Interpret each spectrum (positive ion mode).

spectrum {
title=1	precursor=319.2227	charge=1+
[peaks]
70.0655 / 6 C4H8N+
84.0809 / 100 C5H10N+
95.8744 / 3
112.1115 / 5 C7H14N+
130.0863 / 84 C6H12NO2+
158.0267 / 4
165.1003 / 3
165.8803 / 3
172.1328 / 5 C9H18NO2+
187.8892 / 3
190.1436 / 5 C9H20NO3+
202.0526 / 4
212.1998 / 4
256.1919 / 4
259.2019 / 18 C13H27N2O3+ (C2H4O2 lost)
274.1992 / 5
301.0853 / 13
319.2216 / 67 precursor
}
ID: Ion C15H31N2O5+, likely [M+H]+ of C15H30N2O5; structure open. Class: Carboxylic acids and derivatives. Confidence 0.89. Observed at 1.2 min.
Chance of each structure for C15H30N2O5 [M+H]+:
  Pegvaliase, COCCOCCCCCC(=O)NCCCCC(N)C(=O)O 35%
  something else 65%

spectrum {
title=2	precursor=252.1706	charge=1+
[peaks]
55.8961 / 5
75.9016 / 5
81.0701 / 7 C6H9+
84.0810 / 29 C5H10N+
86.0966 / 13 C5H12N+
112.0754 / 11 C6H10NO+
114.0634 / 6
123.0916 / 100 C7H11N2+
130.0859 / 34 C6H12NO2+
135.0916 / 9 C8H11N2+
150.8786 / 5
190.1227 / 8 C12H16NO+ (CH6N2O lost)
228.0192 / 6
}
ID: Ion formula C13H22N3O2+; adduct and structure open. Confidence 0.90. Observed at 1.3 min.

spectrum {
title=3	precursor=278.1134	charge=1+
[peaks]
70.0655 / 6 C4H8N+
72.0813 / 5 C4H10N+
84.0808 / 6 C5H10N+
141.0659 / 22 C6H9N2O2+
149.0708 / 10 C8H9N2O+
186.0909 / 11 C12H12NO+ (CH4N2O3 lost)
232.1074 / 8 C12H14N3O2+ (CH2O2 lost)
260.1035 / 49 C13H14N3O3+ (H2O lost)
278.1133 / 100 precursor
}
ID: Level 4: C13H15N3O4 | [M+H]+. Observed at 1.5 min.

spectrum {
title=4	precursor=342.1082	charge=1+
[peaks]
70.0655 / 7 C4H8N+
84.0810 / 8 C5H10N+
85.8874 / 5
95.0606 / 9 C5H7N2+
110.0712 / 100 C5H8N3+
156.0766 / 43 C6H10N3O2+
178.0721 / 12
187.0395 / 25 C11H7O3+
223.0883 / 6
291.3498 / 6
296.1031 / 39 C16H14N3O3+ (CH2O2 lost)
296.1967 / 9
342.1098 / 58 precursor
}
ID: Formula only (level 4): C17H15N3O5, [M+H]+. Observed at 1.5 min.

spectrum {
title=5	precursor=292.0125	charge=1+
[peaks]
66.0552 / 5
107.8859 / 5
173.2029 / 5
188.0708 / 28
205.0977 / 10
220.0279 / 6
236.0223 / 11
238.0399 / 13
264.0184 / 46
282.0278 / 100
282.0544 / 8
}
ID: No annotation. Observed at 1.5 min.

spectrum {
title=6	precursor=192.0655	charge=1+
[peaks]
146.0600 / 100 C9H8NO+ (CH2O2 lost)
147.0636 / 4
192.0655 / 15 precursor
}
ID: Ion C10H10NO3+, likely [M+H]+ of C10H9NO3; structure open. Confidence 0.77. Observed at 2.0 min.
Chance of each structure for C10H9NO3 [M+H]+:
  5-hydroxyindole-3-acetic acid, O=C(O)Cc1c[nH]c2ccc(O)cc12 30%
  (2-oxo-2,3-dihydro-1H-indol-3-yl)acetic acid, O=C(O)CC1C(O)=Nc2ccccc21 5%
  something else 65%

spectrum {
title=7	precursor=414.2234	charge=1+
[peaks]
70.0655 / 6 C4H8N+
84.0807 / 5 C5H10N+
86.0966 / 5 C5H12N+
95.0603 / 5 C5H7N2+
110.0713 / 41 C5H8N3+
139.0955 / 3
156.0772 / 15 C6H10N3O2+
368.2181 / 17 C18H30N3O5+ (CH2O2 lost)
414.2233 / 100 precursor
}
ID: Ion C19H32N3O7+, likely [M+H]+ of C19H31N3O7; structure open. Class: Carboxylic acids and derivatives. Confidence 0.83. Observed at 2.1 min.

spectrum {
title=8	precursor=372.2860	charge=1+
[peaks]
70.0653 / 5 C4H8N+
72.0810 / 42 C4H10N+
84.0809 / 9 C5H10N+
191.1071 / 4
227.1281 / 4 C12H19O4+
266.1744 / 9
284.1852 / 100 C15H26NO4+ (C4H12N2 lost)
285.1895 / 8
301.2114 / 13 C15H29N2O4+ (C4H9N lost)
355.2592 / 44 C19H35N2O4+ (NH3 lost)
356.2611 / 4
372.2855 / 60 precursor
}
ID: Level 4: C19H37N3O4 | [M+H]+. Observed at 2.2 min.

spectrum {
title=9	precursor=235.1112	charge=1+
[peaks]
61.0111 / 7 C2H5S+
69.0339 / 6 C4H5O+
72.0448 / 7 C3H6NO+
78.0374 / 19 C2H8NS+
87.0442 / 20 C4H7O2+
102.0373 / 30 C4H8NS+
114.0375 / 7 C5H8NS+
116.0706 / 25 C5H10NO2+
120.0478 / 12 C4H10NOS+
131.0638 / 23 C5H11N2S+
132.0479 / 16 C5H10NOS+
134.0963 / 6 C9H12N+
140.0704 / 15 C7H10NO2+ (C2H9NOS lost)
149.0744 / 94 C5H13N2OS+ (C4H6O2 lost)
158.0813 / 100 C7H12NO3+ (C2H7NS lost)
164.0741 / 8 C6H14NO2S+ (C3H5NO lost)
175.0542 / 6 C6H11N2O2S+ (C3H8O lost)
235.1117 / 48 precursor
}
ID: Ion C9H19N2O3S+, likely [M+H]+ of C9H18N2O3S; structure open. Confidence 0.94. Observed at 2.4 min.
Chance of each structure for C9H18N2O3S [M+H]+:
  CC(O)CC(=O)NCCC(=O)NCCS (in silico) 13%
  something else 87%

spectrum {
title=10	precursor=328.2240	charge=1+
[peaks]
70.0654 / 26 C4H8N+
72.0811 / 4 C4H10N+
84.0809 / 27 C5H10N+
86.0966 / 80 C5H12N+
100.0757 / 21 C5H10NO+
110.0711 / 3
116.0707 / 95 C5H10NO2+
123.0438 / 9 C7H7O2+
152.0346 / 5 C7H6NO3+
167.1548 / 14 C10H19N2+
168.1382 / 5 C10H18NO+
196.1174 / 4
196.1328 / 29 C11H18NO2+
209.0912 / 4
213.1600 / 100 C11H21N2O2+
229.1549 / 34 C11H21N2O3+ (C5H9NO lost)
311.1976 / 4
328.2192 / 15 precursor
}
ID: Ion C16H30N3O4+, likely [M+H]+ of C16H29N3O4; structure open. Class: Carboxylic acids and derivatives. Confidence 0.96. Observed at 2.5 min.
Chance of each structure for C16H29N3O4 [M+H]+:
  Val-Leu-Pro, CC(C)CC(NC(=O)C(N)C(C)C)C(=O)N1CCCC1C(=O)O 15%
  Val-Ile-Pro, CCC(C)C(NC(=O)C(N)C(C)C)C(=O)N1CCCC1C(=O)O 10%
  Ile-Val-Pro, CCC(C)C(N)C(=O)NC(C(=O)N1CCCC1C(=O)O)C(C)C 5%
  Leu-Val-Pro, CC(C)CC(N)C(=O)NC(C(=O)N1CCCC1C(=O)O)C(C)C 5%
  something else 65%

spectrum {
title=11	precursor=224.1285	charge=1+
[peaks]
55.0547 / 4 C4H7+
67.0546 / 7 C5H7+
83.0492 / 5 C5H7O+
85.0649 / 13 C5H9O+
94.0652 / 16 C6H8N+
95.0492 / 5 C6H7O+
95.0855 / 9 C7H11+
96.0809 / 19 C6H10N+
107.0856 / 5 C8H11+
108.0807 / 16 C7H10N+
134.0965 / 11 C9H12N+ (C3H6O3 lost)
150.1278 / 7 C10H16N+ (C2H2O3 lost)
160.1122 / 7 C11H14N+ (CH2O2 + H2O lost)
162.1279 / 12 C11H16N+ (CH2O3 lost)
178.1227 / 58 C11H16NO+ (CH2O2 lost)
180.1381 / 12 C11H18NO+ (CO2 lost)
206.1174 / 17 C12H16NO2+ (H2O lost)
224.1283 / 100 precursor
}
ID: Ion formula C12H18NO3+; adduct and structure open. Confidence 0.99. Observed at 2.5 min.

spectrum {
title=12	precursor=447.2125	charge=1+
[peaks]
70.0655 / 33 C4H8N+
72.0811 / 98 C4H10N+
84.0448 / 7 C4H6NO+
84.0810 / 37 C5H10N+
86.0966 / 10 C5H12N+
116.0705 / 8 C5H10NO2+
129.1017 / 7 C6H13N2O+
130.0864 / 11 C6H12NO2+
140.9827 / 6
252.9811 / 5
271.0968 / 23 C16H15O4+
290.1393 / 8 C16H20NO4+
313.1081 / 12 C18H17O5+
384.1802 / 45 C22H26NO5+ (CH5NO2 lost)
401.2069 / 35 C22H29N2O5+ (CH2O2 lost)
412.1765 / 12 C23H26NO6+ (H2O + NH3 lost)
429.2023 / 38 C23H29N2O6+ (H2O lost)
447.2138 / 100 precursor
}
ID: Best formula C23H30N2O7 as [M+H]+; not identified further. Observed at 2.6 min.

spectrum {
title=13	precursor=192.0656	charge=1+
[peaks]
91.0542 / 4
93.0704 / 2
95.0860 / 2
105.0699 / 5 C8H9+ (C2HNO3 lost)
107.0858 / 2
119.0859 / 2
131.0855 / 4
133.1013 / 16
145.1011 / 3
146.0601 / 100 C9H8NO+ (CH2O2 lost)
147.0637 / 4
147.1168 / 4
148.0518 / 3
158.0775 / 2
163.0755 / 7
173.0961 / 2
175.1114 / 3
192.0651 / 19 precursor
}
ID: Ion C10H10NO3+, likely [M+H]+ of C10H9NO3; structure open. Confidence 0.97. Observed at 2.6 min.
Chance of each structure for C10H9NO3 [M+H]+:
  5-hydroxyindole-3-acetic acid, O=C(O)Cc1c[nH]c2ccc(O)cc12 37%
  (2-oxo-2,3-dihydro-1H-indol-3-yl)acetic acid, O=C(O)CC1C(O)=Nc2ccccc21 12%
  something else 51%

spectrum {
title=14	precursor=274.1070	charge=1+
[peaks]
70.0655 / 10 C4H8N+
79.0547 / 3
81.0700 / 3 C6H9+
84.0810 / 12 C5H10N+
86.0966 / 5
95.0856 / 3
121.0279 / 2
136.0393 / 3 C7H6NO2+
167.1066 / 4
201.0913 / 4 C13H13O2+ (C2H3NO2 lost)
215.0685 / 3
228.1020 / 66 C14H14NO2+ (CH2O2 lost)
228.1956 / 18
230.1754 / 3
237.1637 / 3
256.0963 / 3 C15H14NO3+ (H2O lost)
256.1549 / 23
274.1074 / 100 precursor
}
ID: Ion formula C15H16NO4+; adduct and structure open. Confidence 0.99. Observed at 2.6 min.
Chance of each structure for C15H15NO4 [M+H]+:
  2-[(1,4-dioxonaphthalen-2-yl)amino]-3-methylbutanoic acid, CC(C)C(NC1=CC(=O)c2ccccc2C1=O)C(=O)O 8%
  Cc1cc(O)cc(=O)n1C(Cc1ccccc1)C(=O)O 4%
  something else 88%

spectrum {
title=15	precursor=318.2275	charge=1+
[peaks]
55.0548 / 6 C4H7+
70.0656 / 6 C4H8N+
81.0703 / 6 C6H9+
84.0806 / 11 C5H10N+
95.0856 / 3 C7H11+
100.0757 / 15 C5H10NO+
101.0598 / 16 C5H9O2+
107.0861 / 3 C8H11+
112.0761 / 2 C6H10NO+
118.0862 / 3 C5H12NO2+
126.0917 / 9 C7H12NO+
144.1017 / 11 C7H14NO2+
182.1545 / 8 C11H20NO+
200.1643 / 2 C11H22NO2+
264.1964 / 8 C16H26NO2+ (3 H2O lost)
300.2161 / 36 C16H30NO4+ (H2O lost)
301.2217 / 3
318.2285 / 100 precursor
}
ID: Ion C16H32NO5+, likely [M+H]+ of C16H31NO5; structure open. Confidence 0.92. Observed at 2.9 min.

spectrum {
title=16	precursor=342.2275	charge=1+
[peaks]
55.0548 / 9 C4H7+
70.0655 / 33 C4H8N+
84.0809 / 42 C5H10N+
86.0968 / 11 C5H12N+
93.0700 / 5 C7H9+
101.0600 / 15 C5H9O2+
128.0708 / 5 C6H10NO2+
130.0865 / 4 C6H12NO2+
183.1500 / 5
241.0761 / 4
243.1128 / 23
259.0859 / 15
264.1961 / 16 C16H26NO2+ (C2H6O3 lost)
301.0976 / 5
306.2064 / 5 C18H28NO3+ (2 H2O lost)
324.2179 / 47 C18H30NO4+ (H2O lost)
325.2205 / 5
342.2286 / 100 precursor
}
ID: Ion formula C18H32NO5+; adduct and structure open. Confidence 0.98. Observed at 2.9 min.

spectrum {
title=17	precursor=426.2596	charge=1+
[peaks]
70.0655 / 12 C4H8N+
72.0811 / 4 C4H10N+
75.0154 / 2
75.0964 / 2
81.0703 / 2 C6H9+
83.0602 / 2
84.0445 / 2
84.0809 / 24 C5H10N+
86.0967 / 8 C5H12N+
110.0713 / 53 C5H8N3+
112.0865 / 4 C5H10N3+
116.0705 / 2 C5H10NO2+
125.0967 / 3 C8H13O+
156.0771 / 14 C6H10N3O2+
197.1300 / 2
296.3698 / 2
380.2540 / 21 C20H34N3O4+ (CH2O2 lost)
426.2605 / 100 precursor
}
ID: Level 4: C21H35N3O6 | [M+H]+. Observed at 3.0 min.

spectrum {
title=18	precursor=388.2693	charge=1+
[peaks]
67.0545 / 7 C5H7+
74.0603 / 14 C3H8NO+
84.0807 / 42 C5H10N+
86.0964 / 26 C5H12N+
107.0855 / 8 C8H11+
116.0707 / 13 C5H10NO2+
122.0602 / 8 C7H8NO+
202.1438 / 69 C10H20NO3+
216.1589 / 70 C11H22NO3+
230.1758 / 28 C12H24NO3+
274.1645 / 32 C13H24NO5+
288.1795 / 90 C14H26NO5+
289.1815 / 10
302.1953 / 100 C15H28NO5+ (C5H10O lost)
316.2125 / 9 C16H30NO5+ (C4H8O lost)
352.2490 / 8 C20H34NO4+ (2 H2O lost)
370.2595 / 34 C20H36NO5+ (H2O lost)
388.2748 / 37
}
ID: Ion formula probably C20H38NO6+. Confidence 0.84. Observed at 3.2 min.
Chance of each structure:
  TXB2, CCCCCC(O)C=CC1OC(O)CC(O)C1CC=CCCCC(=O)O as [M+NH4]+ 10%
  CC1NC(CC(CC=O)C(O)CCCCCCC(O)CC(=O)O)CCC1O as [M+H]+ 5%
  something else 85%

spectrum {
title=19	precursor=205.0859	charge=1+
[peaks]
91.0542 / 3 C7H7+
93.0698 / 2 C7H9+
95.0856 / 2
107.0492 / 3 C7H7O+ (C5H6O2 lost)
117.0701 / 5 C9H9+ (C3H4O3 lost)
119.0858 / 3 C9H11+ (C3H2O3 lost)
121.1012 / 3 C9H13+ (C3O3 lost)
131.0855 / 7 C10H11+ (C2H2O3 lost)
145.0648 / 100 C10H9O+ (C2H4O2 lost)
145.1009 / 7
159.0804 / 21 C11H11O+ (CH2O2 lost)
159.1168 / 5
187.0753 / 29 C12H11O2+ (H2O lost)
187.1116 / 4
187.1479 / 5
205.0859 / 35 precursor
}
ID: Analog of 7,8-dihydroxy-3,5,7-trimethyl-8H-isochromen-6-one (CC1=CC2=C(C)C(=O)C(C)(O)C(O)C2=CO1); mass difference -18.0106, -H2O. That gives C12H13O3+. The link is tentative. Observed at 3.3 min.

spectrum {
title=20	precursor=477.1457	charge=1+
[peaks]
72.0812 / 5 C4H10N+
84.0811 / 18 C5H10N+
86.0968 / 12 C5H12N+
88.0220 / 11 C3H6NS+
91.0543 / 22 C7H7+
99.0554 / 12 C4H7N2O+
114.0374 / 5 C5H8NS+
130.0502 / 5 C5H8NO3+
130.0864 / 9 C6H12NO2+
132.0481 / 9 C5H10NOS+
142.0866 / 13 C7H12NO2+
159.0588 / 31 C6H11N2OS+
175.0541 / 12
184.0968 / 18 C9H14NO3+
261.1272 / 27
294.2164 / 9
379.1687 / 100 C19H27N2O4S+ (H3PO4 lost)
380.1730 / 12
}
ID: Ion C19H30N2O8PS+, likely [M+H]+ of C19H29N2O8PS; structure open. Class: Carboxylic acids and derivatives. Confidence 0.94. Observed at 3.4 min.
Chance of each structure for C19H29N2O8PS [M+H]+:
  CC(C)(COP(=O)(O)O)C(O)C(=O)NCCC(=O)NCCSC(=O)Cc1ccccc1 (in silico) 22%
  something else 78%

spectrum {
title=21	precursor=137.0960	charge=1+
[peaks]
55.0548 / 9 C4H7+ (C5H6O lost)
57.0340 / 5 C3H5O+ (C6H8 lost)
67.0546 / 58 C5H7+ (C4H6O lost)
69.0338 / 9 C4H5O+ (C5H8 lost)
69.0702 / 21 C5H9+ (C4H4O lost)
79.0545 / 17 C6H7+ (C3H6O lost)
81.0338 / 11 C5H5O+ (C4H8 lost)
81.0700 / 30 C6H9+ (C3H4O lost)
91.0544 / 28 C7H7+ (C2H6O lost)
93.0700 / 18 C7H9+ (C2H4O lost)
95.0492 / 25 C6H7O+ (C3H6 lost)
95.0856 / 27 C7H11+ (C2H2O lost)
107.0855 / 7 C8H11+ (CH2O lost)
109.0649 / 11 C7H9O+ (C2H4 lost)
109.1013 / 41 C8H13+ (CO lost)
119.0855 / 13 C9H11+ (H2O lost)
122.0362 / 5
137.0962 / 100 precursor
}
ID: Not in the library, but it fragments like Myrtenal (CC1(C)C2CC=C(C=O)C1C2) offset by -14.0157 = -CH2. Formula C9H12O, [M+H]+. Probably one CH2 fewer (demethylated form or lower homolog); the site is not known. The scaffold is a hypothesis. Observed at 3.4 min.

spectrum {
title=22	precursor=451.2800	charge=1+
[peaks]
70.0655 / 7 C4H8N+
81.0704 / 6 C6H9+
84.0810 / 100 C5H10N+
85.0844 / 4
95.0497 / 5 C6H7O+
100.0756 / 5 C5H10NO+
107.0861 / 6 C8H11+
109.0647 / 5 C7H9O+
109.1011 / 5 C8H13+
110.0718 / 6
119.0855 / 7 C9H11+
124.0394 / 39 C6H6NO2+
130.0865 / 9 C6H12NO2+
173.1318 / 5 C13H17+
304.2267 / 5 C19H30NO2+
322.2382 / 21 C19H32NO3+
433.2686 / 17 C24H37N2O5+ (H2O lost)
451.2770 / 32 precursor
}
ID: Ion formula probably C24H39N2O6+. Confidence 0.86. Observed at 3.5 min.

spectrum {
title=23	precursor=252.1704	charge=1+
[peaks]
67.0547 / 4 C5H7+
81.0700 / 6 C6H9+
93.0700 / 4 C7H9+
95.0855 / 5 C7H11+
105.0701 / 4 C8H9+
107.0492 / 9 C7H7O+
107.0856 / 4 C8H11+
109.0649 / 4 C7H9O+
109.1013 / 4 C8H13+
119.0856 / 4 C9H11+
121.0649 / 2 C8H9O+
147.1171 / 3 C11H15+
149.1074 / 5 C9H13N2+
166.1353 / 2
171.1174 / 2
178.0976 / 10 C9H12N3O+ (C4H10O lost)
234.1604 / 33 C13H20N3O+ (H2O lost)
252.1707 / 100 precursor
}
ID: Ion formula probably C13H22N3O2+. Confidence 0.70. Observed at 3.6 min.

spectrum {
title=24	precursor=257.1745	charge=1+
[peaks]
79.0544 / 30 C6H7+
95.0855 / 20 C7H11+
97.0647 / 33 C6H9O+
99.0803 / 21 C6H11O+
119.0855 / 22 C9H11+
125.0597 / 19 C7H9O2+
131.0854 / 30 C10H11+
145.1012 / 26 C11H13+
157.1013 / 17 C12H13+
159.1167 / 18 C12H15+ (C2H10O4 lost)
169.1014 / 20 C13H13+ (CH12O4 lost)
175.1480 / 17 C13H19+ (CH6O4 lost)
185.1325 / 22 C14H17+ (H8O4 lost)
193.1586 / 100 C13H21O+ (CH2O2 + H2O lost)
197.1328 / 17
221.1537 / 60 C14H21O2+ (2 H2O lost)
239.1805 / 21
240.1962 / 21
}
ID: Ion formula C14H25O4+; adduct and structure open. Confidence 0.92. Observed at 3.7 min.

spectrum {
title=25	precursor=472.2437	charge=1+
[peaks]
59.0496 / 2
124.0758 / 5 C7H10NO+
131.0702 / 4
168.0654 / 4 C8H10NO3+
180.1018 / 100 C10H14NO2+
181.1055 / 4
303.1697 / 27 C17H23N2O3+
304.1736 / 2
347.1600 / 29 C18H23N2O5+
472.2419 / 3 precursor
}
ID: Ion formula C25H34N3O6+; adduct and structure open. This ion alone may not settle the call. Confidence 0.92. Observed at 3.8 min.

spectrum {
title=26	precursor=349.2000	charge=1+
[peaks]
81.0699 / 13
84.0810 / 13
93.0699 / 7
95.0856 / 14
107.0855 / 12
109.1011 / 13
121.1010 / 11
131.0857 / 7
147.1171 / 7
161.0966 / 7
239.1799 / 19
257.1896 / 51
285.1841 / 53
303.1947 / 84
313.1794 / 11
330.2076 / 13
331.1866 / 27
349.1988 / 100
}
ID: No confident match or formula. Observed at 3.9 min.

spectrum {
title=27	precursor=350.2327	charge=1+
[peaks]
55.0549 / 4 C4H7+
67.0546 / 7 C5H7+
69.0702 / 5 C5H9+
81.0702 / 11 C6H9+
93.0702 / 12 C7H9+
95.0858 / 12 C7H11+
105.0703 / 4 C8H9+
107.0852 / 5 C8H11+
121.1016 / 4 C9H13+
157.1027 / 4
161.1325 / 4 C12H17+
163.1122 / 4 C11H15O+
264.1571 / 14
290.1742 / 4
304.2256 / 4
332.2218 / 74 C20H30NO3+ (H2O lost)
333.2269 / 14
350.2334 / 100 precursor
}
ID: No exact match. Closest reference: FA 18:2;O3 ([M+H-2H2O]+ 293.2111), shifted by +57.0215 (+C2H3NO). Ion formula C20H32NO4+. The formula is firmer than the structure. Observed at 4.1 min.

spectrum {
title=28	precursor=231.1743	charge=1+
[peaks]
81.0700 / 9 C6H9+
91.0542 / 12 C7H7+
93.0699 / 7 C7H9+
95.0855 / 9 C7H11+
117.0699 / 11 C9H9+
119.0853 / 13 C9H11+
121.1010 / 15 C9H13+
131.0855 / 16 C10H11+
133.1012 / 20 C10H13+ (C6H10O lost)
143.0854 / 7 C11H11+ (C5H12O lost)
145.1016 / 10 C11H13+ (C5H10O lost)
147.1169 / 15 C11H15+ (C5H8O lost)
149.0961 / 11 C10H13O+ (C6H10 lost)
157.1008 / 12 C12H13+ (C4H10O lost)
171.1169 / 11 C13H15+ (C3H8O lost)
185.1329 / 8 C14H17+ (C2H6O lost)
213.1636 / 29 C16H21+ (H2O lost)
231.1743 / 100 precursor
}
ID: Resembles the [M+H-H2O]+ spectrum of FA 18:3 (m/z 261.2213); the precursor differs by -C2H6. That gives C16H23O+. The scaffold is a hypothesis. Observed at 4.4 min.

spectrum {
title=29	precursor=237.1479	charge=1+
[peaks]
69.0701 / 22 C5H9+
81.0700 / 50 C6H9+
93.0698 / 33 C7H9+
95.0855 / 56 C7H11+
105.0697 / 37 C8H9+
107.0491 / 23 C7H7O+
107.0855 / 30 C8H11+
109.1011 / 27 C8H13+
119.0856 / 35 C9H11+
135.0802 / 21 C9H11O+
145.1010 / 23 C11H13+ (C3H8O3 lost)
159.1169 / 24 C12H15+ (C2H6O3 lost)
173.1324 / 46 C13H17+ (CH2O2 + H2O lost)
175.1479 / 69
177.1278 / 42 C12H17O+ (C2H4O2 lost)
191.1431 / 36
219.1379 / 26
237.1467 / 100 precursor
}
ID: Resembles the [M+H]+ spectrum of Jasmonic acid (CCC=CCC1C(=O)CCC1CC(=O)O, m/z 211.1329); the precursor differs by +C2H2. That gives C14H20O3 ([M+H]+). Treat the relationship as a lead only. Observed at 4.6 min.

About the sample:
Organism or sample type: Mus musculus
Acquired on: Q Exactive
Treatment: MV
Method: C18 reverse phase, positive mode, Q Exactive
Material: stool
Strain: C57BL/6N
Sleep: sleep deprivation
Latitude and longitude as deposited: 42.06 N, 87.67 W
Time: pre sleep deprivation
Extract: methanol-water (1:1)
Study: ONR Primary - Stool
Accession: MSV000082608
